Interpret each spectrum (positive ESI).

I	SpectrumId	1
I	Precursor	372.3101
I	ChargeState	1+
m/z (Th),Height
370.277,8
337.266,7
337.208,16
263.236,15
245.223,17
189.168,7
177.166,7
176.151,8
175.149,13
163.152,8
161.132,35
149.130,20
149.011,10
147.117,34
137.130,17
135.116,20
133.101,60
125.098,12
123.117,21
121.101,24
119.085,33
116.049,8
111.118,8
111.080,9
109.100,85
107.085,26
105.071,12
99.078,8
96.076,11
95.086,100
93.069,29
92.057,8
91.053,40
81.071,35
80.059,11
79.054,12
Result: Tentative: MG 18:2 (C21H38O4, [M+NH4]+). Compound class: monoacylglycerol. RT = 470 s.
Fragment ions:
  m/z 79.054 C6H7+
  m/z 81.071 C6H9+
  m/z 91.053 C7H7+
  m/z 93.069 C7H9+
  m/z 95.086 C7H11+
  m/z 105.071 C8H9+
  m/z 107.085 C8H11+
  m/z 109.100 C8H13+
  m/z 111.080 C7H11O+
  m/z 119.085 C9H11+
  m/z 121.101 C9H13+
  m/z 123.117 C9H15+
  m/z 133.101 C10H13+
  m/z 135.116 C10H15+
  m/z 147.117 C11H15+
  m/z 161.132 C12H17+
  m/z 263.236 C18H31O+

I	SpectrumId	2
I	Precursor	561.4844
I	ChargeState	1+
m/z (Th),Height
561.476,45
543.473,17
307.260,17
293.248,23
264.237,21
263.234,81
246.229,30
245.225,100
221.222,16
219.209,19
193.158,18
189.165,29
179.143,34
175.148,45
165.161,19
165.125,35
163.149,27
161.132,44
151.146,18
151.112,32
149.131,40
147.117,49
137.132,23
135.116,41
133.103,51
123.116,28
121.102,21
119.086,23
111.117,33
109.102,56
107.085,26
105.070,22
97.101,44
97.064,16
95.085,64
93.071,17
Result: The ion is C36H65O4+. Class: Fatty Acyls. Confidence 1.00. RT = 498 s.
Fragment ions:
  m/z 95.085 C7H11+
  m/z 97.064 C6H9O+
  m/z 97.101 C7H13+
  m/z 105.070 C8H9+
  m/z 107.085 C8H11+
  m/z 109.102 C8H13+
  m/z 111.117 C8H15+
  m/z 123.116 C9H15+
  m/z 135.116 C10H15+
  m/z 137.132 C10H17+
  m/z 147.117 C11H15+
  m/z 149.131 C11H17+
  m/z 151.112 C10H15O+
  m/z 151.146 C11H19+
  m/z 161.132 C12H17+
  m/z 175.148 C13H19+
  m/z 179.143 C12H19O+
  m/z 193.158 C13H21O+
  m/z 219.209 C16H27+
  m/z 245.225 C18H29+
  m/z 263.234 C18H31O+
  m/z 293.248 C19H33O2+
  m/z 307.260 C20H35O2+
  m/z 543.473 C36H63O3+ (loss of H2O)

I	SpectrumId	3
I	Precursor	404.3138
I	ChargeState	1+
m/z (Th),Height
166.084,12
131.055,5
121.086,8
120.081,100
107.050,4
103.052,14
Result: Phe-C16:0, C25H41NO3, [M+H]+, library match (level 2). SMILES CCCCCCCCCCCCCCCC(=O)NC(Cc1ccccc1)C(=O)O The spectrum does not separate it from FA 16:0 amide of phenylalanine. RT = 515 s.
Fragment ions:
  m/z 120.081 C8H10N+

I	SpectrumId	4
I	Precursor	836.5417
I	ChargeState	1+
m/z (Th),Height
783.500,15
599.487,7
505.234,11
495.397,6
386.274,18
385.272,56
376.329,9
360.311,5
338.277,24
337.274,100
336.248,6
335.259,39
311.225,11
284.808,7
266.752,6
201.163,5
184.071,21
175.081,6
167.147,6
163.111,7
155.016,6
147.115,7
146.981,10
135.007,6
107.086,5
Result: The ion is C46H79NO10P+. Class: Glycerophospholipids. Confidence 0.95. RT = 580 s.
Fragment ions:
  m/z 107.086 C8H11+
  m/z 163.111 C11H15O+
  m/z 184.071 C9H12O4+•
  m/z 201.163 C15H21+
  m/z 337.274 C21H37O3+
  m/z 360.311 C20H42NO4+
  m/z 505.234 C27H38O7P+
  m/z 599.487 C35H67O7+
  m/z 783.500 C42H74NO10P+•

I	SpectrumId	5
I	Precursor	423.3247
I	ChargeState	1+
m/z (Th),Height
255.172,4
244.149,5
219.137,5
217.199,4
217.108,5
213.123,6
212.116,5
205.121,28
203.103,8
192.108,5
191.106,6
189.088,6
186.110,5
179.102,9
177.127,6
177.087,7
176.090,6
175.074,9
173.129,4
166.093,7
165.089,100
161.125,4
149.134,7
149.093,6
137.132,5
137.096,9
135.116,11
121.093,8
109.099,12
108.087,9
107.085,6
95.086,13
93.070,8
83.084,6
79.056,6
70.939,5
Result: The ion is C29H43O2+. Class: Prenol lipids. Confidence 0.92. RT = 591 s.
Fragment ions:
  m/z 93.070 C7H9+
  m/z 95.086 C7H11+
  m/z 107.085 C8H11+
  m/z 135.116 C10H15+
  m/z 137.096 C9H13O+
  m/z 137.132 C10H17+
  m/z 165.089 C10H13O2+
  m/z 175.074 C11H11O2+
  m/z 177.127 C12H17O+
  m/z 191.106 C12H15O2+
  m/z 205.121 C13H17O2+
  m/z 219.137 C14H19O2+
  m/z 255.172 C18H23O+

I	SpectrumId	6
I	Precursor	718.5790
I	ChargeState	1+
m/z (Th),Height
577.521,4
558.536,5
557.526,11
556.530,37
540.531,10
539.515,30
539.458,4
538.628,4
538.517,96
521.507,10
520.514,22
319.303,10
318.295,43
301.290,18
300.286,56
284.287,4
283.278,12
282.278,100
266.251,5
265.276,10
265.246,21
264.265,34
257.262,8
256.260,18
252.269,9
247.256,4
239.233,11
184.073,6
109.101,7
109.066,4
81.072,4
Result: Likely formula C40H79NO9 ([M+H]+, ion C40H80NO9+). Class: Fatty Acyls. Confidence 0.95. RT = 605 s.
Fragment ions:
  m/z 109.101 C8H13+
  m/z 252.269 C17H34N+
  m/z 282.278 C18H36NO+
  m/z 300.286 C18H38NO2+
  m/z 521.507 C38H65+
  m/z 538.517 C34H68NO3+
  m/z 539.515 C38H67O+
  m/z 540.531 C34H70NO3+
  m/z 556.530 C34H70NO4+
  m/z 557.526 C38H69O2+

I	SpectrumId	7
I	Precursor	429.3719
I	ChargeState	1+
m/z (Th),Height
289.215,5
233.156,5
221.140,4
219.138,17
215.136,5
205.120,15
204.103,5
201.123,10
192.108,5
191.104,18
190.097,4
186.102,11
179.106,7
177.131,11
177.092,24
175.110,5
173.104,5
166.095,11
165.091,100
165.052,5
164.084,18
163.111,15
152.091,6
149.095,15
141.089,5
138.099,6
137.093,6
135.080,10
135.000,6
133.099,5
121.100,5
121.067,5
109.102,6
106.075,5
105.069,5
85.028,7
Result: The ion is C29H49O2+. Confidence 0.99. RT = 664 s.
Fragment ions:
  m/z 85.028 C4H5O2+
  m/z 105.069 C8H9+
  m/z 121.100 C9H13+
  m/z 135.080 C9H11O+
  m/z 149.095 C10H13O+
  m/z 163.111 C11H15O+
  m/z 165.091 C10H13O2+
  m/z 175.110 C12H15O+
  m/z 179.106 C11H15O2+
  m/z 219.138 C14H19O2+
  m/z 289.215 C19H29O2+

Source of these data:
Sample origin: Mus musculus
MS platform: maXis
Material: jejunum
Health: healthy
Method: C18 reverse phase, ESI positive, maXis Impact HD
Treatment: gavage of Glycocholic acid
Extract: methanol-water (7:3)
Background: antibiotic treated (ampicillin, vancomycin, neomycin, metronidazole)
Project: Antibiotic Mice All Tissue
MassIVE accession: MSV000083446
